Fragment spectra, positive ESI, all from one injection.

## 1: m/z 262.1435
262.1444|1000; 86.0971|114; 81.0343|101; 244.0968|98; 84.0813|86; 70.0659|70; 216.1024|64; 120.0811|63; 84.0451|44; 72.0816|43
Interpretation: The ion is C15H20NO3+. RT = 37 s.
Peak assignments: 70.0659: C4H8N+; 72.0816: C4H10N+; 81.0343: C5H5O+; 84.0451: C4H6NO+; 84.0813: C5H10N+; 86.0971: C5H12N+; 120.0811: C8H10N+; 216.1024: C13H14NO2+; 262.1444: precursor

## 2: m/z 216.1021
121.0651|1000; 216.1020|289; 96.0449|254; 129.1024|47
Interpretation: The ion is C13H14NO2+. RT = 37 s.
Peak assignments: 96.0449: C5H6NO+; 121.0651: C8H9O+; 216.1020: precursor

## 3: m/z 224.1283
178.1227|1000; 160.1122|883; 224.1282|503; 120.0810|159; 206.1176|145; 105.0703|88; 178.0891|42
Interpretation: The ion is C12H18NO3+. Likely class: Carboxylic acids and derivatives. RT = 37 s.
Peak assignments: 105.0703: C8H9+; 120.0810: C8H10N+; 160.1122: C11H14N+; 178.1227: C11H16NO+; 206.1176: C12H16NO2+; 224.1282: precursor

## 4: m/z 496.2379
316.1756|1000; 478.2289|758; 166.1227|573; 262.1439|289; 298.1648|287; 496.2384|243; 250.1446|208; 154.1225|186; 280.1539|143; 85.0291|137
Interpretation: Likely formula C21H37NO12 ([M+H]+, ion C21H38NO12+). Likely class: Organooxygen compounds. RT = 40 s.
Peak assignments: 85.0291: C4H5O2+; 154.1225: C9H16NO+; 166.1227: C10H16NO+; 250.1446: C14H20NO3+; 262.1439: C15H20NO3+; 298.1648: C15H24NO5+; 316.1756: C15H26NO6+; 478.2289: C21H36NO11+; 496.2384: precursor

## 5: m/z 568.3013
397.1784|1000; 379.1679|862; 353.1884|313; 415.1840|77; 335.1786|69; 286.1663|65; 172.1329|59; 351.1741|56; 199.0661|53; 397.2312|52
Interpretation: Unknown. RT = 41 s

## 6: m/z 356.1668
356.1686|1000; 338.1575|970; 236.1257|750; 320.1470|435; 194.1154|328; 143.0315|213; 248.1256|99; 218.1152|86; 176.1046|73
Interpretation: Likely formula C15H27NO7 ([M+Na]+, ion C15H27NNaO7+). RT = 41 s.
Peak assignments: 143.0315: C4H8NaO4+; 176.1046: C9H15NNaO+; 194.1154: C9H17NNaO2+; 218.1152: C11H17NNaO2+; 236.1257: C11H19NNaO3+; 248.1256: C12H19NNaO3+; 338.1575: C15H25NNaO6+; 356.1686: precursor

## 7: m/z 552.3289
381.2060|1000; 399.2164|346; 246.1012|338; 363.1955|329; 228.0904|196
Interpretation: Unassigned. RT = 42 s

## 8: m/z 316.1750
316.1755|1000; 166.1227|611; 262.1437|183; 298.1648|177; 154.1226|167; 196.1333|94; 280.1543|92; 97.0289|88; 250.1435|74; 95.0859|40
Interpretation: The ion is C15H26NO6+. RT = 50 s.
Peak assignments: 95.0859: C7H11+; 97.0289: C5H5O2+; 154.1226: C9H16NO+; 166.1227: C10H16NO+; 196.1333: C11H18NO2+; 250.1435: C14H20NO3+; 262.1437: C15H20NO3+; 280.1543: C15H22NO4+; 298.1648: C15H24NO5+; 316.1755: precursor

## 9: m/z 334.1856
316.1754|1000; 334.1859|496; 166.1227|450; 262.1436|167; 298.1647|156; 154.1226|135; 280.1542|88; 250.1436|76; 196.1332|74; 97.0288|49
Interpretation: Likely formula C15H27NO7 ([M+H]+, ion C15H28NO7+). RT = 52 s.
Peak assignments: 97.0288: C5H5O2+; 154.1226: C9H16NO+; 166.1227: C10H16NO+; 196.1332: C11H18NO2+; 250.1436: C14H20NO3+; 262.1436: C15H20NO3+; 280.1542: C15H22NO4+; 298.1647: C15H24NO5+; 316.1754: C15H26NO6+; 334.1859: precursor

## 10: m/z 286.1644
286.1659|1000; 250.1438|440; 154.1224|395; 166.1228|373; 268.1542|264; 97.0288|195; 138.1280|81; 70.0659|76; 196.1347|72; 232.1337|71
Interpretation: Likely formula C14H23NO5 ([M+H]+, ion C14H24NO5+). RT = 52 s.
Peak assignments: 70.0659: C4H8N+; 97.0288: C5H5O2+; 138.1280: C9H16N+; 154.1224: C9H16NO+; 166.1228: C10H16NO+; 232.1337: C14H18NO2+; 250.1438: C14H20NO3+; 268.1542: C14H22NO4+; 286.1659: precursor

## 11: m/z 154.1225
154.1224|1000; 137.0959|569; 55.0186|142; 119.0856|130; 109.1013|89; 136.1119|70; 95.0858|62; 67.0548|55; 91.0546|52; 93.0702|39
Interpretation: The ion is C9H16NO+. RT = 54 s.
Peak assignments: 55.0186: C3H3O+; 67.0548: C5H7+; 91.0546: C7H7+; 93.0702: C7H9+; 95.0858: C7H11+; 109.1013: C8H13+; 119.0856: C9H11+; 136.1119: C9H14N+; 137.0959: C9H13O+; 154.1224: precursor

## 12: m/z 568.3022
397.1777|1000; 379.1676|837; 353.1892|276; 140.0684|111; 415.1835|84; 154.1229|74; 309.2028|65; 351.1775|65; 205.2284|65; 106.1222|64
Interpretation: No annotation. RT = 56 s

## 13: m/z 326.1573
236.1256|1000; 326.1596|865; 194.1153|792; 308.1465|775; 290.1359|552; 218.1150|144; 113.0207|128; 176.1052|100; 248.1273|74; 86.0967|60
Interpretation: Likely formula C14H25NO6 ([M+Na]+, ion C14H25NNaO6+). RT = 63 s.
Peak assignments: 86.0967: C5H12N+; 113.0207: C3H6NaO3+; 176.1052: C9H15NNaO+; 194.1153: C9H17NNaO2+; 218.1150: C11H17NNaO2+; 236.1256: C11H19NNaO3+; 308.1465: C14H23NNaO5+; 326.1596: precursor
Possible structures for C14H25NO6 [M+Na]+ (probability): CC(C)CC1CC(=O)N(CC2(O)OCC(O)C(O)C2O)C1: 29%; other: 71%

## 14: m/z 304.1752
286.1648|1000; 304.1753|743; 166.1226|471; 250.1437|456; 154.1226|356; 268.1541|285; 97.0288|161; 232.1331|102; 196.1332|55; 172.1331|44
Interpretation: Likely formula C14H25NO6 ([M+H]+, ion C14H26NO6+). RT = 63 s.
Peak assignments: 97.0288: C5H5O2+; 154.1226: C9H16NO+; 166.1226: C10H16NO+; 172.1331: C9H18NO2+; 196.1332: C11H18NO2+; 232.1331: C14H18NO2+; 250.1437: C14H20NO3+; 268.1541: C14H22NO4+; 286.1648: C14H24NO5+; 304.1753: precursor
Possible structures for C14H25NO6 [M+H]+ (probability): O=C(O)CC1(CNCC2(O)OCC(O)C2O)CCCCC1 (in silico): 14%; CC(C)CC1CC(=O)N(CC2(O)OCC(O)C(O)C2O)C1: 3%; other: 83%

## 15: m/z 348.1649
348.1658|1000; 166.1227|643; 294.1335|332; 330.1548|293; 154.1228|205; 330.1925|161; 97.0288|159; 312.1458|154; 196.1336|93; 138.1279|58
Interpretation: The ion is C15H26NO8+. RT = 72 s.
Peak assignments: 97.0288: C5H5O2+; 138.1279: C9H16N+; 154.1228: C9H16NO+; 166.1227: C10H16NO+; 196.1336: C11H18NO2+; 294.1335: C15H20NO5+; 330.1548: C15H24NO7+; 348.1658: precursor

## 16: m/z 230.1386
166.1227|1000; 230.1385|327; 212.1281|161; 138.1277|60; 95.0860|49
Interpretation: Likely formula C11H19NO4 ([M+H]+, ion C11H20NO4+). Likely class: Carboxylic acids and derivatives. RT = 75 s.
Peak assignments: 95.0860: C7H11+; 138.1277: C9H16N+; 166.1227: C10H16NO+; 212.1281: C11H18NO3+; 230.1385: precursor
Possible structures for C11H19NO4 [M+H]+ (probability): O=C(O)CNCC1(CC(=O)O)CCCCC1 (in silico): 13%; CCCCCCC(=CC(=O)O)NCC(=O)O (in silico): 3%; other: 84%

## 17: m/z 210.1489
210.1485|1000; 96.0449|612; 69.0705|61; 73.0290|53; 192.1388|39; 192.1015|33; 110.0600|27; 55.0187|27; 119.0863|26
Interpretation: The ion is C12H20NO2+. RT = 80 s.
Peak assignments: 55.0187: C3H3O+; 69.0705: C5H9+; 73.0290: C3H5O2+; 96.0449: C5H6NO+; 110.0600: C6H8NO+; 119.0863: C9H11+; 192.1388: C12H18NO+; 210.1485: precursor

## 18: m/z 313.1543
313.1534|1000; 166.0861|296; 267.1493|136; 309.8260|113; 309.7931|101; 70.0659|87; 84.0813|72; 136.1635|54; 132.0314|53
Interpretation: The ion is C18H21N2O3+. RT = 82 s.
Peak assignments: 70.0659: C4H8N+; 84.0813: C5H10N+; 132.0314: C7H4N2O+•; 166.0861: C9H12NO2+; 267.1493: C17H19N2O+; 313.1534: precursor

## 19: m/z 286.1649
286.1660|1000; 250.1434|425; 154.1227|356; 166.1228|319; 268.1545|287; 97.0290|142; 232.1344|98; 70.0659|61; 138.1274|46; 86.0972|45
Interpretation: Likely formula C14H23NO5 ([M+H]+, ion C14H24NO5+). RT = 83 s.
Peak assignments: 70.0659: C4H8N+; 86.0972: C5H12N+; 97.0290: C5H5O2+; 138.1274: C9H16N+; 154.1227: C9H16NO+; 166.1228: C10H16NO+; 232.1344: C14H18NO2+; 250.1434: C14H20NO3+; 268.1545: C14H22NO4+; 286.1660: precursor

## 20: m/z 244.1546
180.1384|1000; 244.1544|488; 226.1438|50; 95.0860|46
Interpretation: The ion is C12H22NO4+. Likely class: Carboxylic acids and derivatives. RT = 88 s.
Peak assignments: 95.0860: C7H11+; 180.1384: C11H18NO+; 226.1438: C12H20NO3+; 244.1544: precursor

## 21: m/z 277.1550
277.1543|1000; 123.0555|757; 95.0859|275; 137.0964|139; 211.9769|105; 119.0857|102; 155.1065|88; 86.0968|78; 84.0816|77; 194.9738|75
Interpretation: The ion is C15H21N2O3+. RT = 89 s.
Peak assignments: 84.0816: C5H10N+; 86.0968: C5H12N+; 95.0859: C7H11+; 119.0857: C9H11+; 123.0555: C6H7N2O+; 137.0964: C9H13O+; 155.1065: C9H15O2+; 277.1543: precursor

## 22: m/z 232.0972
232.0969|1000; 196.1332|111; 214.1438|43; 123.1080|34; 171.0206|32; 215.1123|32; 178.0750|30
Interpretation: Not annotated. RT = 92 s

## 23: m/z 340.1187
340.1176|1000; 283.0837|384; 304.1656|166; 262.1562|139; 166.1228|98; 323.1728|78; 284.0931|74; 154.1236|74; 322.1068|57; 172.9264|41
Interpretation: Not annotated. RT = 106 s

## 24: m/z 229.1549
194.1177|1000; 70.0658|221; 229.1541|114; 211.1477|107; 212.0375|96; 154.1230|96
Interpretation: The ion is C11H21N2O3+. RT = 108 s.
Peak assignments: 70.0658: C4H8N+; 154.1230: C9H16NO+; 194.1177: C11H16NO2+; 229.1541: precursor

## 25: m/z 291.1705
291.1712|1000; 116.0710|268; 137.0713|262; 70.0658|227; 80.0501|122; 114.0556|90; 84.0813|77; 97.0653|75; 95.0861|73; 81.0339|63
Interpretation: Likely formula C16H22N2O3 ([M+H]+, ion C16H23N2O3+). RT = 118 s.
Peak assignments: 70.0658: C4H8N+; 80.0501: C5H6N+; 81.0339: C5H5O+; 84.0813: C5H10N+; 95.0861: C7H11+; 97.0653: C6H9O+; 114.0556: C5H8NO2+; 116.0710: C5H10NO2+; 137.0713: C7H9N2O+; 291.1712: precursor

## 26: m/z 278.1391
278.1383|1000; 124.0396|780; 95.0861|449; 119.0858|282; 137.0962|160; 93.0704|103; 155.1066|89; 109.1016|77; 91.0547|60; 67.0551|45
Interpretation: The ion is C15H20NO4+. RT = 118 s.
Peak assignments: 67.0551: C5H7+; 91.0547: C7H7+; 93.0704: C7H9+; 95.0861: C7H11+; 109.1016: C8H13+; 119.0858: C9H11+; 124.0396: C6H6NO2+; 137.0962: C9H13O+; 155.1066: C9H15O2+; 278.1383: precursor

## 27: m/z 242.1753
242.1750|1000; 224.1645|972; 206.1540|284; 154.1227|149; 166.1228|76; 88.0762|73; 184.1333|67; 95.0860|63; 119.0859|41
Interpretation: Likely formula C13H23NO3 ([M+H]+, ion C13H24NO3+). RT = 120 s.
Peak assignments: 88.0762: C4H10NO+; 95.0860: C7H11+; 119.0859: C9H11+; 154.1227: C9H16NO+; 166.1228: C10H16NO+; 184.1333: C10H18NO2+; 206.1540: C13H20NO+; 224.1645: C13H22NO2+; 242.1750: precursor

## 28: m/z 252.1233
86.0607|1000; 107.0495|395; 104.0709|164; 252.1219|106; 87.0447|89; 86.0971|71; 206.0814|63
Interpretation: Likely formula C13H17NO4 ([M+H]+, ion C13H18NO4+). Likely class: Carboxylic acids and derivatives. RT = 120 s.
Peak assignments: 86.0607: C4H8NO+; 86.0971: C5H12N+; 87.0447: C4H7O2+; 104.0709: C4H10NO2+; 107.0495: C7H7O+; 206.0814: C11H12NO3+; 252.1219: precursor
Possible structures for C13H17NO4 [M+H]+ (probability): O=C(O)CCCNC(=O)CCc1ccc(O)cc1 (in silico): 21%; other: 79%

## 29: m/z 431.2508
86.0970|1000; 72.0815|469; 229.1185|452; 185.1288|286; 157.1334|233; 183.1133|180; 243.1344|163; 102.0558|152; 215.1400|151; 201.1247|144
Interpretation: Likely formula C19H34N4O7 ([M+H]+, ion C19H35N4O7+). RT = 121 s.
Peak assignments: 72.0815: C4H10N+; 86.0970: C5H12N+; 102.0558: C4H8NO2+; 157.1334: C8H17N2O+; 183.1133: C9H15N2O2+; 185.1288: C9H17N2O2+; 201.1247: C9H17N2O3+; 215.1400: C10H19N2O3+; 229.1185: C10H17N2O4+; 243.1344: C11H19N2O4+

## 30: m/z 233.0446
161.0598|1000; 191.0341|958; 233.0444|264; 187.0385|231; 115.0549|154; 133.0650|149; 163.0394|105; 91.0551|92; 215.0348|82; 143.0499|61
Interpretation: The ion is C12H9O5+. RT = 121 s.
Peak assignments: 115.0549: C9H7+; 133.0650: C9H9O+; 143.0499: C10H7O+; 161.0598: C10H9O2+; 163.0394: C9H7O3+; 187.0385: C11H7O3+; 191.0341: C10H7O4+; 215.0348: C12H7O4+; 233.0444: precursor

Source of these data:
Sample origin: Homo sapiens
Acquired on: Q Exactive
Study design: Pilot study of an anti-inflammatory diet in patients with active rheumatoid arthritis. Plasma and fecal samples were collected from each patient at three time points (T1, T2, T3) during the diet. Food items and blanks were also run.
Method: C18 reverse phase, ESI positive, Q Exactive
Extract: methanol-water (1:1)
Material: feces
Clinical group: rheumatoid arthritis
Treatment: anti-inflammatory diet
Time: visit T1
Study: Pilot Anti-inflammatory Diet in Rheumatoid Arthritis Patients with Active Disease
